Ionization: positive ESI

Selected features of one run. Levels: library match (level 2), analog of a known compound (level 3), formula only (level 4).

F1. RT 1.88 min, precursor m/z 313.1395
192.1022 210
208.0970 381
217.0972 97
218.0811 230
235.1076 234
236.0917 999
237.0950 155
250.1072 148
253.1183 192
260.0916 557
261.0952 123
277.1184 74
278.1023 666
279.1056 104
Ion C14H21N2O6+, likely [M+H]+ of C14H20N2O6; structure open.
Annotated peaks: 278.1023 = C14H16NO5+ (loss of H2O + NH3) | 277.1184 = C14H17N2O4+ (loss of 2 H2O) | 260.0916 = C14H14NO4+ (loss of 2 H2O + NH3) | 253.1183 = C12H17N2O4+ (loss of C2H4O2) | 250.1072 = C13H16NO4+ (loss of CH5NO2) | 236.0917 = C12H14NO4+ (loss of C2H7NO2) | 235.1076 = C12H15N2O3+ (loss of C2H6O3) | 218.0811 = C12H12NO3+ (loss of C2H9NO3) | 217.0972 = C12H13N2O2+ (loss of C2H8O4) | 208.0970 = C11H14NO3+ (loss of C3H7NO3) | 192.1022 = C11H14NO2+ (loss of C3H7NO4)

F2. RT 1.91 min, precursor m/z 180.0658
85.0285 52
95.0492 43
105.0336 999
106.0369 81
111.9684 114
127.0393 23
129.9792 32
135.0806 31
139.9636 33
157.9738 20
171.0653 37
The ion is C9H10NO3+.
Annotated peaks: 105.0336 = C7H5O+ (loss of C2H5NO2) | 95.0492 = C6H7O+ (loss of C3H3NO2) | 85.0285 = C4H5O2+ (loss of C5H5NO)

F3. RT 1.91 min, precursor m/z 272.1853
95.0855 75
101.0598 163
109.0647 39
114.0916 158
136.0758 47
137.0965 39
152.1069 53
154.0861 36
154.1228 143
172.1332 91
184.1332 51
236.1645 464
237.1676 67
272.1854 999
Ion C14H26NO4+, likely [M+H]+ of C14H25NO4; structure open.
Annotated peaks: 272.1854 = C14H26NO4+ (precursor) | 236.1645 = C14H22NO2+ (loss of 2 H2O) | 184.1332 = C10H18NO2+ (loss of C4H8O2) | 172.1332 = C9H18NO2+ (loss of C5H8O2) | 154.1228 = C9H16NO+ (loss of C5H10O3) | 154.0861 = C8H12NO2+ (loss of C6H14O2) | 152.1069 = C9H14NO+ (loss of C5H12O3) | 137.0965 = C9H13O+ (loss of C5H13NO3) | 136.0758 = C8H10NO+ (loss of C6H16O3) | 114.0916 = C6H12NO+ (loss of C8H14O3) | 109.0647 = C7H9O+ (loss of C7H17NO3) | 101.0598 = C5H9O2+ (loss of C9H17NO2) | 95.0855 = C7H11+ (loss of C7H15NO4)

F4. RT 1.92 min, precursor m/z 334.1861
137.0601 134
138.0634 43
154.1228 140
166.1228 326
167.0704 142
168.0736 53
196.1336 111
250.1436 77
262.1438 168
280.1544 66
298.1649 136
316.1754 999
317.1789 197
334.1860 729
Ion C15H28NO7+, likely [M+H]+ of C15H27NO7; structure open.
Annotated peaks: 334.1860 = C15H28NO7+ (precursor) | 316.1754 = C15H26NO6+ (loss of H2O) | 298.1649 = C15H24NO5+ (loss of 2 H2O) | 280.1544 = C15H22NO4+ (loss of 3 H2O) | 262.1438 = C15H20NO3+ (loss of H8O4) | 250.1436 = C14H20NO3+ (loss of CH8O4) | 196.1336 = C11H18NO2+ (loss of C4H10O5) | 167.0704 = C9H11O3+ (loss of C6H17NO4) | 166.1228 = C10H16NO+ (loss of C5H12O6) | 154.1228 = C9H16NO+ (loss of C6H12O6) | 137.0601 = C8H9O2+ (loss of C7H19NO5)

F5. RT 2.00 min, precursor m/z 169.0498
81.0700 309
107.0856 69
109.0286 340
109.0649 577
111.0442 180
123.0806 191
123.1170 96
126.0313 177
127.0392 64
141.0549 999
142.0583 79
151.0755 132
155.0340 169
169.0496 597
Ion C8H9O4+, likely [M+H]+ of C8H8O4; structure open.
Candidates for C8H8O4 [M+H]+, with the chance of each: 2,6-Dimethoxyquinone, COC1=CC(=O)C=C(OC)C1=O: 0.18 | 2,5-Dimethoxy-1,4-benzoquinone, COC1=CC(=O)C(OC)=CC1=O: 0.14 | 4,5-dimethoxycyclohexa-3,5-diene-1,2-dione, COC1=CC(=O)C(=O)C=C1OC: 0.05 | 3,5-dimethoxycyclohexa-3,5-diene-1,2-dione, COC1=CC(=O)C(=O)C(OC)=C1: 0.04 | not listed: 0.59
Annotated peaks: 169.0496 = C8H9O4+ (precursor) | 155.0340 = C7H7O4+ (loss of CH2) | 141.0549 = C7H9O3+ (loss of CO) | 127.0392 = C6H7O3+ (loss of C2H2O) | 126.0313 = C6H6O3+• | 111.0442 = C6H7O2+ (loss of C2H2O2) | 109.0286 = C6H5O2+ (loss of C2H4O2) | 81.0700 = C6H9+ (loss of C2O4)

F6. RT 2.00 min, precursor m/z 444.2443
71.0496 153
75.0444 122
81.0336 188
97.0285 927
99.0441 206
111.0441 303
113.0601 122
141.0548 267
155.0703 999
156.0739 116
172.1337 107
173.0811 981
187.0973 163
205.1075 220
Ion C18H38NO11+, likely [M+NH4]+ of C18H34O11; structure open.
Candidates for C18H34O11 [M+NH4]+, with the chance of each: COCC1OC(OC2C(COC)OC(O)C(OC)C2OC)C(OC)C(OC)C1O: 0.27 | COCC1OC(OC2C(CO)OC(O)C(OC)C2OC)C(OC)C(OC)C1OC: 0.06 | not listed: 0.67
Annotated peaks: 205.1075 = C9H17O5+ | 187.0973 = C9H15O4+ | 173.0811 = C8H13O4+ | 172.1337 = C9H18NO2+ | 155.0703 = C8H11O3+ | 141.0548 = C7H9O3+ | 113.0601 = C6H9O2+ | 111.0441 = C6H7O2+ | 99.0441 = C5H7O2+ | 97.0285 = C5H5O2+ | 81.0336 = C5H5O+ | 75.0444 = C3H7O2+ | 71.0496 = C4H7O+

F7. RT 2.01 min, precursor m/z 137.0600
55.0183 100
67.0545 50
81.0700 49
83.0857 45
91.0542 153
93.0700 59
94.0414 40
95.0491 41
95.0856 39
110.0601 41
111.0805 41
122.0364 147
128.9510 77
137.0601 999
The ion is C8H9O2+.
Annotated peaks: 137.0601 = C8H9O2+ (precursor) | 122.0364 = C7H6O2+• | 95.0491 = C6H7O+ (loss of C2H2O) | 94.0414 = C6H6O+• | 93.0700 = C7H9+ (loss of CO2) | 91.0542 = C7H7+ (loss of CH2O2) | 81.0700 = C6H9+ (loss of C2O2) | 67.0545 = C5H7+ (loss of C3H2O2) | 55.0183 = C3H3O+ (loss of C5H6O)

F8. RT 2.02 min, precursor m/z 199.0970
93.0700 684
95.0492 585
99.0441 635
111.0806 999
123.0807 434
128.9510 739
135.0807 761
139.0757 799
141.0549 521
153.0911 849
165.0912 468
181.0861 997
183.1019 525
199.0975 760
Ion C10H15O4+, likely [M+H]+ of C10H14O4; structure open.
Candidates for C10H14O4 [M+H]+, with the chance of each: 1-(2-methyl-5-oxooxolan-2-yl)pentane-1,4-dione, CC(=O)CCC(=O)C1(C)CCC(=O)O1: 0.06 | CC1(C)OOC2(O)C1=CCC1(C)OC12: 0.04 | CC1C(=O)CC2CC1OOC2(C)C=O: 0.03 | not listed: 0.87
Annotated peaks: 199.0975 = C10H15O4+ (precursor) | 181.0861 = C10H13O3+ (loss of H2O) | 153.0911 = C9H13O2+ (loss of CH2O2) | 141.0549 = C7H9O3+ (loss of C3H6O) | 139.0757 = C8H11O2+ (loss of C2H4O2) | 135.0807 = C9H11O+ (loss of CH2O2 + H2O) | 123.0807 = C8H11O+ (loss of C2H4O3) | 111.0806 = C7H11O+ (loss of C3H4O3) | 99.0441 = C5H7O2+ (loss of C5H8O2) | 95.0492 = C6H7O+ (loss of C4H8O3) | 93.0700 = C7H9+ (loss of C3H6O4)

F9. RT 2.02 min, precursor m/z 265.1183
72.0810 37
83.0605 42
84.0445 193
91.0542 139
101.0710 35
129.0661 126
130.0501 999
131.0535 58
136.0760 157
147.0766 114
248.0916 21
[M+H]+ of Phenylacetylglutamine (C13H16N2O4); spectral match. NC(=O)CCC(NC(=O)Cc1ccccc1)C(=O)O Regioisomers cannot be ruled out by MS2.
Annotated peaks: 248.0916 = C13H14NO4+ (loss of NH3) | 147.0766 = C5H11N2O3+ (*NC(CCC(N)=O)C(=O)O) | 136.0760 = C8H10NO+ (*NC(=O)Cc1ccccc1) | 130.0501 = C5H8NO3+ (*C(CCC(N)=O)C(=O)O) | 129.0661 = C5H9N2O2+ (loss of C8H8O2) | 101.0710 = C4H9N2O+ (loss of C9H8O3) | 91.0542 = C7H7+ benzyl/tropylium | 84.0445 = C4H6NO+ (loss of C9H11NO3) | 83.0605 = C4H7N2+ (loss of C9H10O4)

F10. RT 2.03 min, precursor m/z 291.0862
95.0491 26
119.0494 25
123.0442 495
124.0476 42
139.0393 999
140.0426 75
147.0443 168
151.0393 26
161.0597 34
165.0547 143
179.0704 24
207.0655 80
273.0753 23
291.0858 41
Neutral formula C15H14O6 ([M+H]+); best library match epicatechin, SMILES Oc1cc(O)c2c(c1)OC(c1ccc(O)c(O)c1)C(O)C2. Could also be 3`,4,4`,5,7-Pentahydroxyflavan (Oc1cc(O)c2c(c1)OC(c1ccc(O)c(O)c1)CC2O).
Annotated peaks: 291.0858 = C15H15O6+ (precursor) | 207.0655 = C11H11O4+ (loss of C4H4O2) | 179.0704 = C10H11O3+ (loss of C5H4O3) | 165.0547 = C9H9O3+ (loss of C6H6O3) | 161.0597 = C10H9O2+ (loss of C5H6O4) | 151.0393 = C8H7O3+ (loss of C7H8O3) | 147.0443 = C9H7O2+ (loss of C6H8O4) | 139.0393 = C7H7O3+ (loss of C8H8O3) | 123.0442 = C7H7O2+ (loss of C8H8O4) | 119.0494 = C8H7O+ (loss of C7H8O5) | 95.0491 = C6H7O+ (loss of C9H8O5)

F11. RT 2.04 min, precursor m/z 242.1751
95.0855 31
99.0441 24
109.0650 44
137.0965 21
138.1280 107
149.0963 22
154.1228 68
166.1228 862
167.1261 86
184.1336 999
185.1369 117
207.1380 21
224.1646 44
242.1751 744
Ion C13H24NO3+, likely [M+H]+ of C13H23NO3; structure open.
Annotated peaks: 242.1751 = C13H24NO3+ (precursor) | 224.1646 = C13H22NO2+ (loss of H2O) | 184.1336 = C10H18NO2+ (loss of C3H6O) | 166.1228 = C10H16NO+ (loss of C3H8O2) | 154.1228 = C9H16NO+ (loss of C4H8O2) | 138.1280 = C9H16N+ (loss of C4H8O3) | 109.0650 = C7H9O+ (loss of C6H15NO2)

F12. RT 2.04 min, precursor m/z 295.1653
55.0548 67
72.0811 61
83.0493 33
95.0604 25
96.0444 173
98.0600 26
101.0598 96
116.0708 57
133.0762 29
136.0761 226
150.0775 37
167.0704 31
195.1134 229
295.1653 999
Ion C15H23N2O4+, likely [M+H]+ of C15H22N2O4; structure open.
Annotated peaks: 295.1653 = C15H23N2O4+ (precursor) | 195.1134 = C10H15N2O2+ (loss of C5H8O2) | 167.0704 = C9H11O3+ (loss of C6H12N2O) | 136.0761 = C8H10NO+ (loss of C7H13NO3) | 133.0762 = C8H9N2+ (loss of C7H14O4) | 116.0708 = C5H10NO2+ (loss of C10H13NO2) | 101.0598 = C5H9O2+ (loss of C10H14N2O2) | 98.0600 = C5H8NO+ (loss of C10H15NO3) | 96.0444 = C5H6NO+ (loss of C10H17NO3) | 95.0604 = C5H7N2+ | 83.0493 = C5H7O+ | 72.0811 = C4H10N+ | 55.0548 = C4H7+

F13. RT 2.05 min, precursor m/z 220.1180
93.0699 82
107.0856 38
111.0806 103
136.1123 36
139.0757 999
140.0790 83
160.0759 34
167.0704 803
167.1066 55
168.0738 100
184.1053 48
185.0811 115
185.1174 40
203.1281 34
Ion C9H18NO5+, likely [M+NH4]+ of C9H14O5; structure open.
Candidates for C9H14O5 [M+NH4]+, with the chance of each: 4-oxononanedioic acid, O=C(O)CCCCC(=O)CCC(=O)O: 0.10 | 5-oxononanedioic acid, O=C(O)CCCC(=O)CCCC(=O)O: 0.05 | not listed: 0.85
Annotated peaks: 185.0811 = C9H13O4+ (loss of H2O + NH3) | 167.0704 = C9H11O3+ (loss of 2 H2O + NH3) | 139.0757 = C8H11O2+ (loss of CH7NO3) | 111.0806 = C7H11O+ (loss of C2H7NO4) | 93.0699 = C7H9+ (loss of C2H9NO5)

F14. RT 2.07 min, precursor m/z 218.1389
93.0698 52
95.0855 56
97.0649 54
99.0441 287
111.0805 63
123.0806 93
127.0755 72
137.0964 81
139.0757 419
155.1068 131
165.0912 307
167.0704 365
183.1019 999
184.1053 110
The ion is C10H20NO4+.
Annotated peaks: 183.1019 = C10H15O3+ (loss of H2O + NH3) | 165.0912 = C10H13O2+ (loss of 2 H2O + NH3) | 155.1068 = C9H15O2+ (loss of CH5NO2) | 139.0757 = C8H11O2+ (loss of C2H9NO2) | 137.0964 = C9H13O+ (loss of CH7NO3) | 127.0755 = C7H11O2+ (loss of C3H9NO2) | 123.0806 = C8H11O+ (loss of C2H9NO3) | 111.0805 = C7H11O+ (loss of C3H9NO3) | 99.0441 = C5H7O2+ (loss of C5H13NO2) | 97.0649 = C6H9O+ (loss of C4H11NO3) | 95.0855 = C7H11+ (loss of C3H9NO4) | 93.0698 = C7H9+ (loss of C3H11NO4)

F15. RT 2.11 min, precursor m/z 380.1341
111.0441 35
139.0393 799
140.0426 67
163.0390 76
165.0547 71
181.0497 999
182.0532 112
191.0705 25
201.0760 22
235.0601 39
Ion C18H22NO8+, likely [M+NH4]+ of C18H18O8; structure open.
Annotated peaks: 181.0497 = C9H9O4+ (loss of C9H13NO4) | 165.0547 = C9H9O3+ | 163.0390 = C9H7O3+ | 139.0393 = C7H7O3+

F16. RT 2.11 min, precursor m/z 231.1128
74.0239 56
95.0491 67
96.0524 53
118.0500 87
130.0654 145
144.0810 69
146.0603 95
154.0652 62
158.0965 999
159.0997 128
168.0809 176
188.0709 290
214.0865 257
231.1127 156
Level 3: C13H14N2O2 | [M+H]+ | Tetrahydroharman-3-carboxylic acid or isomer | CC1NC(C(=O)O)Cc2c1[nH]c1ccccc21.
Annotated peaks: 231.1127 = C13H15N2O2+ (precursor) | 214.0865 = C13H12NO2+ (loss of NH3) | 188.0709 = C11H10NO2+ (loss of C2H5N) | 168.0809 = C12H10N+ (loss of CH5NO2) | 158.0965 = C11H12N+ (loss of C2H3NO2) | 154.0652 = C11H8N+ (loss of C2H7NO2) | 146.0603 = C9H8NO+ (loss of C4H7NO) | 144.0810 = C10H10N+ (loss of C3H5NO2) | 130.0654 = C9H8N+ (loss of C4H7NO2) | 74.0239 = C2H4NO2+ (loss of C11H11N)

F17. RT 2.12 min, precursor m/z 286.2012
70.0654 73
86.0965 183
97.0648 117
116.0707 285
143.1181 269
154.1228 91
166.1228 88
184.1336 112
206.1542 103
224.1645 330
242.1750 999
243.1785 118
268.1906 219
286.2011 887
Tentative composition C15H28NO4+.
Annotated peaks: 286.2011 = C15H28NO4+ (precursor) | 268.1906 = C15H26NO3+ (loss of H2O) | 242.1750 = C13H24NO3+ (loss of C2H4O) | 224.1645 = C13H22NO2+ (loss of C2H6O2) | 206.1542 = C13H20NO+ (loss of C2H8O3) | 184.1336 = C10H18NO2+ (loss of C5H10O2) | 166.1228 = C10H16NO+ (loss of C5H12O3) | 154.1228 = C9H16NO+ (loss of C6H12O3) | 116.0707 = C5H10NO2+ (loss of C10H18O2) | 97.0648 = C6H9O+ (loss of C9H19NO3) | 86.0965 = C5H12N+ | 70.0654 = C4H8N+

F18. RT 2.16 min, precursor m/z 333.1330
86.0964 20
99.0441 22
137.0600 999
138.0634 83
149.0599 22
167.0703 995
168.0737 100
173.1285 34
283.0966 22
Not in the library, but it fragments like Epiafzelechin Trimethyl Ether (COc1ccc(C2Oc3cc(OC)cc(OC)c3CC2O)cc1) offset by +15.9949 = +O. That gives C18H20O6 ([M+H]+). Most simply an extra oxygen (hydroxylated or oxidized form), position undetermined. The formula is firmer than the structure.
Annotated peaks: 167.0703 = C9H11O3+ (loss of C9H10O3) | 137.0600 = C8H9O2+ (loss of C10H12O4)

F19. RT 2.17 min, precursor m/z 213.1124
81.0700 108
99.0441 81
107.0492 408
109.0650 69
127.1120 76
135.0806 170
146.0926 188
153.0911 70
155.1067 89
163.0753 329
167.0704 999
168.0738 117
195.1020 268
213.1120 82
The ion is C11H17O4+. Class: Phenols.
Annotated peaks: 213.1120 = C11H17O4+ (precursor) | 195.1020 = C11H15O3+ (loss of H2O) | 167.0704 = C9H11O3+ (loss of C2H6O) | 163.0753 = C10H11O2+ (loss of CH6O2) | 155.1067 = C9H15O2+ (loss of C2H2O2) | 153.0911 = C9H13O2+ (loss of C2H4O2) | 135.0806 = C9H11O+ (loss of C2H6O3) | 127.1120 = C8H15O+ (loss of C3H2O3) | 109.0650 = C7H9O+ (loss of C4H8O3) | 107.0492 = C7H7O+ (loss of C4H10O3) | 99.0441 = C5H7O2+ (loss of C6H10O2) | 81.0700 = C6H9+ (loss of C5H8O4)

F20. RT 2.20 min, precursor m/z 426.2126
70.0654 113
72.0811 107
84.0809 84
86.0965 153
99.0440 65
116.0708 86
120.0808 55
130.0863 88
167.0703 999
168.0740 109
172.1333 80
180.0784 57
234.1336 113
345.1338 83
Ion C21H32NO8+, likely [M+NH4]+ of C21H28O8; structure open.
Annotated peaks: 345.1338 = C19H21O6+ (loss of C2H11NO2) | 234.1336 = C10H20NO5+ (loss of C11H12O3) | 172.1333 = C9H18NO2+ | 167.0703 = C9H11O3+ | 99.0440 = C5H7O2+

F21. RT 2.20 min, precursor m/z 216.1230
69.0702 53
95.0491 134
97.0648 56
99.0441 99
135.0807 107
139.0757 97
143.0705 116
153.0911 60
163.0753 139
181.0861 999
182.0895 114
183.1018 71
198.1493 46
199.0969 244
Ion C10H18NO4+, likely [M+NH4]+ of C10H14O4; structure open.
Candidates for C10H14O4 [M+NH4]+, with the chance of each: 1-(2-methyl-5-oxooxolan-2-yl)pentane-1,4-dione, CC(=O)CCC(=O)C1(C)CCC(=O)O1: 0.16 | 5-methyl-5-[(5-oxooxolan-2-yl)methyl]oxolan-2-one, CC1(CC2CCC(=O)O2)CCC(=O)O1: 0.03 | not listed: 0.81
Annotated peaks: 199.0969 = C10H15O4+ (loss of NH3) | 181.0861 = C10H13O3+ (loss of H2O + NH3) | 163.0753 = C10H11O2+ (loss of 2 H2O + NH3) | 153.0911 = C9H13O2+ (loss of CH5NO2) | 143.0705 = C7H11O3+ (loss of C3H7NO) | 139.0757 = C8H11O2+ (loss of C2H7NO2) | 135.0807 = C9H11O+ (loss of CH7NO3) | 99.0441 = C5H7O2+ (loss of C5H11NO2) | 97.0648 = C6H9O+ (loss of C4H9NO3) | 95.0491 = C6H7O+ (loss of C4H11NO3) | 69.0702 = C5H9+ (loss of C5H9NO4)

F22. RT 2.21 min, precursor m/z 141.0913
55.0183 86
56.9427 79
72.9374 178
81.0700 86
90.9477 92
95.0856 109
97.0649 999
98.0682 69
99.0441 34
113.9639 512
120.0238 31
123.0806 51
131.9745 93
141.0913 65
The ion is C8H13O2+.
Candidates for C8H12O2 [M+H]+, with the chance of each: ethenyl hex-2-enoate, C=COC(=O)C=CCCC: 0.23 | 6-ethenoxyhex-1-en-3-one, C=COCCCC(=O)C=C: 0.07 | CCCC=CC(=O)CC=O (in silico): 0.05 | 5-oxooct-6-enal, CC=CC(=O)CCCC=O: 0.04 | ethenyl 4-methylpent-2-enoate, C=COC(=O)C=CC(C)C: 0.04 | not listed: 0.57
Annotated peaks: 141.0913 = C8H13O2+ (precursor) | 123.0806 = C8H11O+ (loss of H2O) | 97.0649 = C6H9O+ (loss of C2H4O) | 95.0856 = C7H11+ (loss of CH2O2) | 81.0700 = C6H9+ (loss of C2H4O2) | 55.0183 = C3H3O+ (loss of C5H10O)

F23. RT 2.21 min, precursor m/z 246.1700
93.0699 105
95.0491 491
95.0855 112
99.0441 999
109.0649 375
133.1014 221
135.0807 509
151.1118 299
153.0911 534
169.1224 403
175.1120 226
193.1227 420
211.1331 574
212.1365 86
The ion is C12H24NO4+.
Annotated peaks: 211.1331 = C12H19O3+ (loss of H2O + NH3) | 193.1227 = C12H17O2+ (loss of 2 H2O + NH3) | 175.1120 = C12H15O+ (loss of H9NO3) | 169.1224 = C10H17O2+ (loss of C2H7NO2) | 153.0911 = C9H13O2+ (loss of C3H11NO2) | 151.1118 = C10H15O+ (loss of C2H9NO3) | 135.0807 = C9H11O+ (loss of C3H13NO3) | 133.1014 = C10H13+ (loss of C2H11NO4) | 109.0649 = C7H9O+ (loss of C5H15NO3) | 99.0441 = C5H7O2+ (loss of C7H17NO2) | 95.0855 = C7H11+ (loss of C5H13NO4) | 95.0491 = C6H7O+ (loss of C6H17NO3) | 93.0699 = C7H9+ (loss of C5H15NO4)

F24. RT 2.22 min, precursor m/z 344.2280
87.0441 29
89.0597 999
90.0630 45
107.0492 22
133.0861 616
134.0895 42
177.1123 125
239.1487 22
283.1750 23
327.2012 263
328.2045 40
heptaethylene glycol, OCCOCCOCCOCCOCCOCCOCCO; C14H30O8, [M+NH4]+. No standard was run.
Candidates for C14H30O8 [M+NH4]+, with the chance of each: heptaethylene glycol, OCCOCCOCCOCCOCCOCCOCCO: 0.96 | not listed: 0.04
Annotated peaks: 327.2012 = C14H31O8+ (loss of NH3) | 177.1123 = C8H17O4+ (*CCOCCOCCOCCO) | 133.0861 = C6H13O3+ (*CCOCCOCCO) | 89.0597 = C4H9O2+ (*CCOCCO)

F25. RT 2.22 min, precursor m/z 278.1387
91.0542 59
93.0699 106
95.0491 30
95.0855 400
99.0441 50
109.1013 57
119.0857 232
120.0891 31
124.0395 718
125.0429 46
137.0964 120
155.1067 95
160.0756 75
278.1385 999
The ion is C15H20NO4+.
Annotated peaks: 278.1385 = C15H20NO4+ (precursor) | 160.0756 = C10H10NO+ (loss of C5H10O3) | 155.1067 = C9H15O2+ (loss of C6H5NO2) | 137.0964 = C9H13O+ (loss of C6H7NO3) | 124.0395 = C6H6NO2+ (loss of C9H14O2) | 119.0857 = C9H11+ (loss of C6H9NO4) | 109.1013 = C8H13+ (loss of C7H7NO4) | 99.0441 = C5H7O2+ (loss of C10H13NO2) | 95.0855 = C7H11+ (loss of C8H9NO4) | 95.0491 = C6H7O+ (loss of C9H13NO3) | 93.0699 = C7H9+ (loss of C8H11NO4) | 91.0542 = C7H7+ (loss of C8H13NO4)

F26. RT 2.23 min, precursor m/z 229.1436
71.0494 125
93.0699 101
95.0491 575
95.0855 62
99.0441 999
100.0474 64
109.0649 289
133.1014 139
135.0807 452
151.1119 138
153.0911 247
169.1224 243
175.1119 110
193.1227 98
Ion C12H21O4+, likely [M+H]+ of C12H20O4; structure open.
Annotated peaks: 193.1227 = C12H17O2+ (loss of 2 H2O) | 175.1119 = C12H15O+ (loss of 3 H2O) | 169.1224 = C10H17O2+ (loss of C2H4O2) | 153.0911 = C9H13O2+ (loss of C3H8O2) | 151.1119 = C10H15O+ (loss of C2H6O3) | 135.0807 = C9H11O+ (loss of C3H10O3) | 133.1014 = C10H13+ (loss of C2H8O4) | 109.0649 = C7H9O+ (loss of C5H12O3) | 99.0441 = C5H7O2+ (loss of C7H14O2) | 95.0855 = C7H11+ (loss of C5H10O4) | 95.0491 = C6H7O+ (loss of C6H14O3) | 93.0699 = C7H9+ (loss of C5H12O4) | 71.0494 = C4H7O+ (loss of C8H14O3)

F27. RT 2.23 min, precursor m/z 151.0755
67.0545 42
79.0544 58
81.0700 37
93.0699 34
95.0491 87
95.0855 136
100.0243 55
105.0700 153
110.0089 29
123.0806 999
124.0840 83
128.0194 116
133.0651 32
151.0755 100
The ion is C9H11O2+.
Annotated peaks: 151.0755 = C9H11O2+ (precursor) | 123.0806 = C8H11O+ (loss of CO) | 105.0700 = C8H9+ (loss of CH2O2) | 95.0855 = C7H11+ (loss of C2O2) | 95.0491 = C6H7O+ (loss of C3H4O) | 79.0544 = C6H7+ (loss of C3H4O2) | 67.0545 = C5H7+ (loss of C4H4O2)

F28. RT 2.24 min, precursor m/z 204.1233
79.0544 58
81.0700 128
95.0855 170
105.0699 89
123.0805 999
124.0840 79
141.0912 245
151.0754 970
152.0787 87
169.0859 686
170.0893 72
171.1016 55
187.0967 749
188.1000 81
The ion is C9H18NO4+.
Annotated peaks: 187.0967 = C9H15O4+ (loss of NH3) | 169.0859 = C9H13O3+ (loss of H2O + NH3) | 151.0754 = C9H11O2+ (loss of 2 H2O + NH3) | 141.0912 = C8H13O2+ (loss of CH5NO2) | 123.0805 = C8H11O+ (loss of CH7NO3) | 105.0699 = C8H9+ (loss of CH9NO4) | 95.0855 = C7H11+ (loss of C2H7NO4) | 81.0700 = C6H9+ (loss of C3H9NO4) | 79.0544 = C6H7+ (loss of C3H11NO4)

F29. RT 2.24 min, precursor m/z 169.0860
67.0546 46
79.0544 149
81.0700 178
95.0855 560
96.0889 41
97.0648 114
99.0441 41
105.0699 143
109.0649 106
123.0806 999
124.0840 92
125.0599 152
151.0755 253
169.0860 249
The ion is C9H13O3+.
Annotated peaks: 169.0860 = C9H13O3+ (precursor) | 151.0755 = C9H11O2+ (loss of H2O) | 125.0599 = C7H9O2+ (loss of C2H4O) | 123.0806 = C8H11O+ (loss of CH2O2) | 109.0649 = C7H9O+ (loss of C2H4O2) | 105.0699 = C8H9+ (loss of CH2O2 + H2O) | 99.0441 = C5H7O2+ (loss of C4H6O) | 97.0648 = C6H9O+ (loss of C3H4O2) | 95.0855 = C7H11+ (loss of C2H2O3) | 81.0700 = C6H9+ (loss of C3H4O3) | 79.0544 = C6H7+ (loss of C3H6O3) | 67.0546 = C5H7+ (loss of C4H6O3)

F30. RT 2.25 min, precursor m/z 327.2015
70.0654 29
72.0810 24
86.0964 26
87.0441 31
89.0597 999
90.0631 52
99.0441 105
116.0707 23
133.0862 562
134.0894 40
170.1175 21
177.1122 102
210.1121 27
heptaethylene glycol, OCCOCCOCCOCCOCCOCCOCCO; C14H30O8, [M+H]+. No standard was run.
Candidates for C14H30O8 [M+H]+, with the chance of each: heptaethylene glycol, OCCOCCOCCOCCOCCOCCOCCO: 0.99 | not listed: 0.01
Annotated peaks: 177.1122 = C8H17O4+ (*CCOCCOCCOCCO) | 133.0862 = C6H13O3+ (*CCOCCOCCO) | 99.0441 = C5H7O2+ | 89.0597 = C4H9O2+ (*CCOCCO)

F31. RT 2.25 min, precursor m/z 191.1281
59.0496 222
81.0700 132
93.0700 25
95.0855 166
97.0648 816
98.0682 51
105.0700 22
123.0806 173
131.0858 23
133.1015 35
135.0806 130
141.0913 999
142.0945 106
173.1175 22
Ion C9H19O4+, likely [M+H]+ of C9H18O4; structure open.
Candidates for C9H18O4 [M+H]+, with the chance of each: 2-(methoxymethyl)-4,6-dimethyloxane-3,5-diol, COCC1OC(C)C(O)C(C)C1O: 0.04 | methyl (6S)-6,8-dihydroxyoctanoate, COC(=O)CCCCC(O)CCO: 0.04 | 2-(methoxymethyl)-5,6-dimethyloxane-3,4-diol, COCC1OC(C)C(C)C(O)C1O: 0.04 | not listed: 0.88
Annotated peaks: 141.0913 = C8H13O2+ (loss of CH6O2) | 123.0806 = C8H11O+ (loss of CH8O3) | 97.0648 = C6H9O+ (loss of C3H10O3) | 95.0855 = C7H11+ (loss of C2H8O4) | 81.0700 = C6H9+ (loss of C3H10O4) | 59.0496 = C3H7O+ (loss of C6H12O3)

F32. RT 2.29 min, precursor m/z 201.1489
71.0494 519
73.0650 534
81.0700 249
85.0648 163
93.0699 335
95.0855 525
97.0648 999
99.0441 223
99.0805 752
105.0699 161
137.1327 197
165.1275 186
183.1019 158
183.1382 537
The ion is C11H21O3+.
Annotated peaks: 183.1382 = C11H19O2+ (loss of H2O) | 165.1275 = C11H17O+ (loss of 2 H2O) | 137.1327 = C10H17+ (loss of CH2O2 + H2O) | 105.0699 = C8H9+ (loss of C3H12O3) | 99.0805 = C6H11O+ (loss of C5H10O2) | 99.0441 = C5H7O2+ (loss of C6H14O) | 97.0648 = C6H9O+ (loss of C5H12O2) | 95.0855 = C7H11+ (loss of C4H10O3) | 93.0699 = C7H9+ (loss of C4H12O3) | 85.0648 = C5H9O+ (loss of C6H12O2) | 81.0700 = C6H9+ (loss of C5H12O3) | 73.0650 = C4H9O+ (loss of C7H12O2) | 71.0494 = C4H7O+ (loss of C7H14O2)

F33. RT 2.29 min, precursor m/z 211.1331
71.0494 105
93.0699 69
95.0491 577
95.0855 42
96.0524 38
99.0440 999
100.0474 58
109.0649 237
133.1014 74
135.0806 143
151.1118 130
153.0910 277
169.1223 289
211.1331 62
The ion is C12H19O3+.
Annotated peaks: 211.1331 = C12H19O3+ (precursor) | 169.1223 = C10H17O2+ (loss of C2H2O) | 153.0910 = C9H13O2+ (loss of C3H6O) | 151.1118 = C10H15O+ (loss of C2H4O2) | 135.0806 = C9H11O+ (loss of C3H8O2) | 133.1014 = C10H13+ (loss of C2H6O3) | 109.0649 = C7H9O+ (loss of C5H10O2) | 99.0440 = C5H7O2+ (loss of C7H12O) | 95.0855 = C7H11+ (loss of C5H8O3) | 95.0491 = C6H7O+ (loss of C6H12O2) | 93.0699 = C7H9+ (loss of C5H10O3) | 71.0494 = C4H7O+ (loss of C8H12O2)
